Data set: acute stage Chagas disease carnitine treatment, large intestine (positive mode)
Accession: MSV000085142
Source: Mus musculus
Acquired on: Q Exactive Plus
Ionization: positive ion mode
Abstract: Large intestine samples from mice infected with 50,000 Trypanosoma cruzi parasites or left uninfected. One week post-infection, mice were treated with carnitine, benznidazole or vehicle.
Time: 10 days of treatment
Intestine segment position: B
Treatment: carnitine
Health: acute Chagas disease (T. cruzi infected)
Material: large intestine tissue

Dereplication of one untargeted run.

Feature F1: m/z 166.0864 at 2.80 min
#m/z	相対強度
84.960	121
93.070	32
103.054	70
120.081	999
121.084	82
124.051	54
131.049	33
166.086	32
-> Neutral formula C9H11NO2 ([M+H]+); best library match Phenylalanine, SMILES NC(Cc1ccccc1)C(=O)O.
Annotated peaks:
  166.086 = precursor
  131.049 = C9H7O+ loss of H2O + NH3
  120.081 = C8H10N+ loss of CH2O2
  103.054 = C8H7+ loss of CH5NO2
  93.070 = C7H9+ loss of C2H3NO2

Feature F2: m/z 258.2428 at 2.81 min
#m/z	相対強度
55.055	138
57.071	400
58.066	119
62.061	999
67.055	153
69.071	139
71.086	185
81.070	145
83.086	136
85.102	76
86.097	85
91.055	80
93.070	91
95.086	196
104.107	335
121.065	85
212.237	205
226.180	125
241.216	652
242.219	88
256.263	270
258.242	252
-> [M+H]+ of NAE 13:0, C15H31NO2 (rule-based lipid annotation).
Annotated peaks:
  258.242 = precursor
  241.216 = C15H29O2+ loss of NH3
  212.237 = C14H30N+ loss of CH2O2
  95.086 = C7H11+
  93.070 = C7H9+
  91.055 = C7H7+
  85.102 = C6H13+
  83.086 = C6H11+
  81.070 = C6H9+
  71.086 = C5H11+
  69.071 = C5H9+
  67.055 = C5H7+
  62.061 = C2H8NO+
  58.066 = C3H8N+
  57.071 = C4H9+
  55.055 = C4H7+

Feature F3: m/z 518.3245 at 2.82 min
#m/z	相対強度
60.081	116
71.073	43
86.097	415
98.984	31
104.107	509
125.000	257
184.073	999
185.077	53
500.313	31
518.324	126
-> Composition C24H50NNaO7P+; not identified further. This ion alone may not settle the call.
Annotated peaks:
  518.324 = precursor
  104.107 = C5H14NO+
  86.097 = C5H12N+
  60.081 = C3H10N+

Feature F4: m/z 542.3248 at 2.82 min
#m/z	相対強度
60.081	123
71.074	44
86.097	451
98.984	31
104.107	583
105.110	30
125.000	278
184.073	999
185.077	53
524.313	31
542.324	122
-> Composition C26H50NNaO7P+; not identified further. This ion alone may not settle the call.
Annotated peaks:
  542.324 = precursor
  104.107 = C5H14NO+
  86.097 = C5H12N+
  60.081 = C3H10N+

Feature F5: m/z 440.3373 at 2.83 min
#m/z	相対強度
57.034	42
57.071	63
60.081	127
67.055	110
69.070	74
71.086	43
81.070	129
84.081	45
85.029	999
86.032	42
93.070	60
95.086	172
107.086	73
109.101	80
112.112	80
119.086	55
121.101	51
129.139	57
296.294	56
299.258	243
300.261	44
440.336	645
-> [M+H]+ of CAR 18:2;O, C25H45NO5 (rule-based lipid annotation).
Annotated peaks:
  440.336 = precursor
  299.258 = C18H35O3+
  296.294 = C19H38NO+
  121.101 = C9H13+
  119.086 = C9H11+
  112.112 = C7H14N+
  109.101 = C8H13+
  107.086 = C8H11+
  95.086 = C7H11+
  93.070 = C7H9+
  85.029 = C4H5O2+
  84.081 = C5H10N+
  81.070 = C6H9+
  71.086 = C5H11+
  69.070 = C5H9+
  67.055 = C5H7+
  60.081 = C3H10N+
  57.071 = C4H9+
  57.034 = C3H5O+

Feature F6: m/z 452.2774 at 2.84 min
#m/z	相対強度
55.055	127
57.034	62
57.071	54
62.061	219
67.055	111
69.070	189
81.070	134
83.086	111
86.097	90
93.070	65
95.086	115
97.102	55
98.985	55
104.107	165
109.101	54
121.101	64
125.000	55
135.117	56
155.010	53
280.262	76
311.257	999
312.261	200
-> [M+H]+ of LPE 16:1, C21H42NO7P (rule-based lipid annotation).
Annotated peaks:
  311.257 = C19H35O3+
  155.010 = C3H8O5P+
  135.117 = C10H15+
  121.101 = C9H13+
  109.101 = C8H13+
  98.985 = H4O4P+
  97.102 = C7H13+
  95.086 = C7H11+
  93.070 = C7H9+
  83.086 = C6H11+
  81.070 = C6H9+
  69.070 = C5H9+
  67.055 = C5H7+
  62.061 = C2H8NO+
  57.071 = C4H9+
  57.034 = C3H5O+
  55.055 = C4H7+

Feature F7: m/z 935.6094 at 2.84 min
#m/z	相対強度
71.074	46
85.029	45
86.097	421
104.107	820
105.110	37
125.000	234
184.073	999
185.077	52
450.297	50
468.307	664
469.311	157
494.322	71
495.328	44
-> Composition C44H93N2O14P2+; not identified further. Likely class: Glycerophospholipids.
Annotated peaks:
  450.297 = C22H45NO6P+
  184.073 = C5H15NO4P+
  125.000 = C2H6O4P+
  104.107 = C5H14NO+
  86.097 = C5H12N+
  85.029 = C4H5O2+

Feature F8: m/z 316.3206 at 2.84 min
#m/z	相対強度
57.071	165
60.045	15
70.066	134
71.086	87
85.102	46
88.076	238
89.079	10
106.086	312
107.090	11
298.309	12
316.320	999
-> Composition C19H42NO2+; not identified further.
Annotated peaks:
  316.320 = precursor
  85.102 = C6H13+
  71.086 = C5H11+
  57.071 = C4H9+

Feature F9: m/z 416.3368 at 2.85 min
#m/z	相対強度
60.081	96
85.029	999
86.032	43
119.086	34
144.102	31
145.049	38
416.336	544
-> CAR 16:0;O, C23H45NO5, [M+H]+; acylcarnitine by its class-specific fragments.
Annotated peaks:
  416.336 = precursor
  85.029 = C4H5O2+
  60.081 = C3H10N+

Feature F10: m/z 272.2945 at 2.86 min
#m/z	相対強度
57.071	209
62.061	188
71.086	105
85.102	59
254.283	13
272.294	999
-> Likely formula C17H37NO ([M+H]+, ion C17H38NO+).
Annotated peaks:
  272.294 = precursor
  85.102 = C6H13+
  71.086 = C5H11+
  62.061 = C2H8NO+
  57.071 = C4H9+
Candidates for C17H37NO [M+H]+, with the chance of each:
  CCCCCCCCCCCCCC(C)NCCO (in silico) (12%)
  2-pentadecoxyethanamine, CCCCCCCCCCCCCCCOCCN (10%)
  something else (78%)

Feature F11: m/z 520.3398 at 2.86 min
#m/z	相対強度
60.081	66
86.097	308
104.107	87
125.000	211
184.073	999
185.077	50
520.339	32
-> [M+H]+ of LPC 18:2, C26H50NO7P (rule-based lipid annotation).
Annotated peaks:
  520.339 = precursor
  184.073 = C5H15NO4P+
  125.000 = C2H6O4P+
  104.107 = C5H14NO+
  86.097 = C5H12N+
  60.081 = C3H10N+

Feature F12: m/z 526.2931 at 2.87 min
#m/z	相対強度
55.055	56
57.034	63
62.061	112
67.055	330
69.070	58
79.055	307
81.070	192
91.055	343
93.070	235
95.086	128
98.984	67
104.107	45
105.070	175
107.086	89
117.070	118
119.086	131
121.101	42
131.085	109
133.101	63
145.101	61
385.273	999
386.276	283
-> Fragments are those of a lysophosphatidylethanolamine. Mass fits LPE 22:6, C27H44NO7P, as [M+H]+.
Annotated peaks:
  145.101 = C11H13+
  133.101 = C10H13+
  131.085 = C10H11+
  121.101 = C9H13+
  119.086 = C9H11+
  117.070 = C9H9+
  107.086 = C8H11+
  105.070 = C8H9+
  98.984 = H4O4P+
  95.086 = C7H11+
  93.070 = C7H9+
  91.055 = C7H7+
  81.070 = C6H9+
  79.055 = C6H7+
  69.070 = C5H9+
  67.055 = C5H7+
  62.061 = C2H8NO+
  57.034 = C3H5O+
  55.055 = C4H7+

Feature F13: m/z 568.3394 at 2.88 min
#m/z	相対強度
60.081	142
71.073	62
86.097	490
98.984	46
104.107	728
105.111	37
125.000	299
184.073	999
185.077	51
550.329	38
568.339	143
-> [M+H]+ of LPC 22:6, C30H50NO7P (rule-based lipid annotation).
Annotated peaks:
  568.339 = precursor
  184.073 = C5H15NO4P+
  125.000 = C2H6O4P+
  104.107 = C5H14NO+
  98.984 = H4O4P+
  86.097 = C5H12N+
  60.081 = C3H10N+

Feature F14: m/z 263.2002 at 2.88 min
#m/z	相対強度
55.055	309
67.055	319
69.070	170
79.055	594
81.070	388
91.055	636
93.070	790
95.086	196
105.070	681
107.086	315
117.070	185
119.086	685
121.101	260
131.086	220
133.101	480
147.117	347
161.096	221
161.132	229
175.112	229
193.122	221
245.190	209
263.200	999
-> Composition C17H27O2+; not identified further.
Annotated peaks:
  263.200 = precursor
  245.190 = C17H25O+ loss of H2O
  193.122 = C12H17O2+ loss of C5H10
  175.112 = C12H15O+ loss of C5H12O
  161.132 = C12H17+
  161.096 = C11H13O+
  147.117 = C11H15+
  133.101 = C10H13+
  131.086 = C10H11+
  121.101 = C9H13+
  119.086 = C9H11+
  117.070 = C9H9+
  107.086 = C8H11+
  105.070 = C8H9+
  95.086 = C7H11+
  93.070 = C7H9+
  91.055 = C7H7+
  81.070 = C6H9+
  79.055 = C6H7+
  69.070 = C5H9+
  67.055 = C5H7+
  55.055 = C4H7+

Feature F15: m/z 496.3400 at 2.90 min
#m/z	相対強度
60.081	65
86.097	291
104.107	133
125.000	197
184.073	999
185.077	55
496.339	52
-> [M+H]+ of LPC 16:0, C24H50NO7P (rule-based lipid annotation).
Annotated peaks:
  496.339 = precursor
  184.073 = C5H15NO4P+
  125.000 = C2H6O4P+
  104.107 = C5H14NO+
  86.097 = C5H12N+
  60.081 = C3H10N+

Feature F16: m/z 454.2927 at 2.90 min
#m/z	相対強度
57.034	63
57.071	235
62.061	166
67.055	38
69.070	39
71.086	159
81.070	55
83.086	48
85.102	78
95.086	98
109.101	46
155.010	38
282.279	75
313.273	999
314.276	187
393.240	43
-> [M+H]+ of LPE 16:0, C21H44NO7P (rule-based lipid annotation).
Annotated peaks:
  393.240 = C19H38O6P+ loss of C2H7NO
  313.273 = C19H37O3+
  282.279 = C18H36NO+
  109.101 = C8H13+
  95.086 = C7H11+
  85.102 = C6H13+
  83.086 = C6H11+
  81.070 = C6H9+
  71.086 = C5H11+
  62.061 = C2H8NO+
  57.071 = C4H9+
  57.034 = C3H5O+

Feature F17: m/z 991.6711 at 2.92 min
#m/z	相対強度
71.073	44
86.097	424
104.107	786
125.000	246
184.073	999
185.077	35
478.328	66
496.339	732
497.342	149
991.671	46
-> Composition C48H101N2O14P2+; not identified further. Likely class: Glycerophospholipids.
Annotated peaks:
  991.671 = precursor
  478.328 = C24H49NO6P+
  184.073 = C5H15NO4P+
  125.000 = C2H6O4P+
  104.107 = C5H14NO+
  86.097 = C5H12N+

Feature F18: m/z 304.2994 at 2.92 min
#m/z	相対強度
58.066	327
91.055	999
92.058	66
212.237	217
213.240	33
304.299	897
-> [M]+ of C21H38N: Benzododecinium, CCCCCCCCCCCC[N+](C)(C)Cc1ccccc1, or an isomer much like it.
Annotated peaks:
  304.299 = precursor
  212.237 = C14H30N+ loss of C7H8
  91.055 = C7H7+
  58.066 = C3H8N+
Candidates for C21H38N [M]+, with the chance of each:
  Benzododecinium, CCCCCCCCCCCC[N+](C)(C)Cc1ccccc1 (48%)
  something else (52%)

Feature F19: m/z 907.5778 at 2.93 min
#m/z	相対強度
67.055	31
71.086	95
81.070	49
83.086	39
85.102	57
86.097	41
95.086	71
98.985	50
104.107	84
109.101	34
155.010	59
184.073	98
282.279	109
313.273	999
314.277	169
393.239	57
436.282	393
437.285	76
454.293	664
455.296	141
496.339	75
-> Composition C42H89N2O14P2+; not identified further.
Annotated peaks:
  436.282 = C21H43NO6P+
  313.273 = C19H37O3+
  282.279 = C18H36NO+
  184.073 = C5H15NO4P+
  155.010 = C3H8O5P+
  104.107 = C5H14NO+
  98.985 = H4O4P+
  95.086 = C7H11+
  86.097 = C5H12N+
  85.102 = C6H13+
  81.070 = C6H9+
  71.086 = C5H11+

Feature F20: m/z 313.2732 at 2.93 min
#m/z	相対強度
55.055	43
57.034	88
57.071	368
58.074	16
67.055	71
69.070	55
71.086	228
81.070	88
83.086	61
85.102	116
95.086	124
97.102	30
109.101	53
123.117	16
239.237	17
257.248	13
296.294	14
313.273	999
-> Composition C19H37O3+; not identified further. May be an in-source fragment.
Annotated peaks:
  313.273 = precursor
  239.237 = C16H31O+ loss of C3H6O2
  123.117 = C9H15+
  109.101 = C8H13+
  97.102 = C7H13+
  95.086 = C7H11+
  85.102 = C6H13+
  83.086 = C6H11+
  81.070 = C6H9+
  71.086 = C5H11+
  69.070 = C5H9+
  67.055 = C5H7+
  57.071 = C4H9+
  57.034 = C3H5O+
  55.055 = C4H7+

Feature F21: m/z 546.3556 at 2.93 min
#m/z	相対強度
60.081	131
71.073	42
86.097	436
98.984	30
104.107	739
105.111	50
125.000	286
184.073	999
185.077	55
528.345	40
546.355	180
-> Lipid: LPC 20:3 (C28H52NO7P, [M+H]+).
Annotated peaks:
  546.355 = precursor
  528.345 = C28H51NO6P+ loss of H2O
  184.073 = C5H15NO4P+
  125.000 = C2H6O4P+
  104.107 = C5H14NO+
  86.097 = C5H12N+
  60.081 = C3H10N+

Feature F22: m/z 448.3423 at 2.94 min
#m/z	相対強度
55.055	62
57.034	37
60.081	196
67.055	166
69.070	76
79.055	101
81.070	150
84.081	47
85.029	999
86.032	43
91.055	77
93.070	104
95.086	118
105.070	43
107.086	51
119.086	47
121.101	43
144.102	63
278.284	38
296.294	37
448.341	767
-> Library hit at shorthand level: CAR 20:4 | C27H45NO4 | [M+H]+.
Annotated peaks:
  448.341 = precursor
  144.102 = C7H14NO2+
  121.101 = C9H13+
  119.086 = C9H11+
  107.086 = C8H11+
  105.070 = C8H9+
  95.086 = C7H11+
  93.070 = C7H9+
  91.055 = C7H7+
  85.029 = C4H5O2+
  84.081 = C5H10N+
  81.070 = C6H9+
  79.055 = C6H7+
  69.070 = C5H9+
  67.055 = C5H7+
  60.081 = C3H10N+
  57.034 = C3H5O+
  55.055 = C4H7+

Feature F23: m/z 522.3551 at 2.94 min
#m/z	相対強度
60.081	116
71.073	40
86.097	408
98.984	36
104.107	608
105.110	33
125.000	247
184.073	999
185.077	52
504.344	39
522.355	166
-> Level 3: LPC 18:1 | C26H52NO7P | [M+H]+. The chain is known only by its carbons and double bonds.
Annotated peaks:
  522.355 = precursor
  184.073 = C5H15NO4P+
  125.000 = C2H6O4P+
  104.107 = C5H14NO+
  86.097 = C5H12N+
  60.081 = C3H10N+

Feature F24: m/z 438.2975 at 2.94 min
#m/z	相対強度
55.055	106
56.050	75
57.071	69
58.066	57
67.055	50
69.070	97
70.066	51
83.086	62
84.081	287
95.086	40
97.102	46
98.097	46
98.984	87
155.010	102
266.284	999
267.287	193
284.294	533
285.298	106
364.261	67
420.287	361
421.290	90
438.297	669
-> Tentative: LPE O-16:1 (C21H44NO6P, [M+H]+).
Annotated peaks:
  438.297 = precursor
  420.287 = C21H43NO5P+ loss of H2O
  364.261 = C18H39NO4P+ loss of C3H6O2
  284.294 = C18H38NO+
  266.284 = C18H36N+
  155.010 = C3H8O5P+
  98.984 = H4O4P+
  98.097 = C6H12N+
  97.102 = C7H13+
  95.086 = C7H11+
  84.081 = C5H10N+
  83.086 = C6H11+

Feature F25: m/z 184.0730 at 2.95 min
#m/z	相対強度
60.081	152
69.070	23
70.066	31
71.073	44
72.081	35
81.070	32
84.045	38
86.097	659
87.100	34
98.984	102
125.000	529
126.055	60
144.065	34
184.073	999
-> Composition C5H15NO4P+; not identified further. May be an in-source fragment.
Annotated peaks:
  184.073 = precursor
  125.000 = C2H6O4P+ loss of C3H9N
  98.984 = H4O4P+ loss of C5H11N
  86.097 = C5H12N+ loss of H3PO4
  84.045 = C4H6NO+
  72.081 = C4H10N+
  70.066 = C4H8N+
  60.081 = C3H10N+
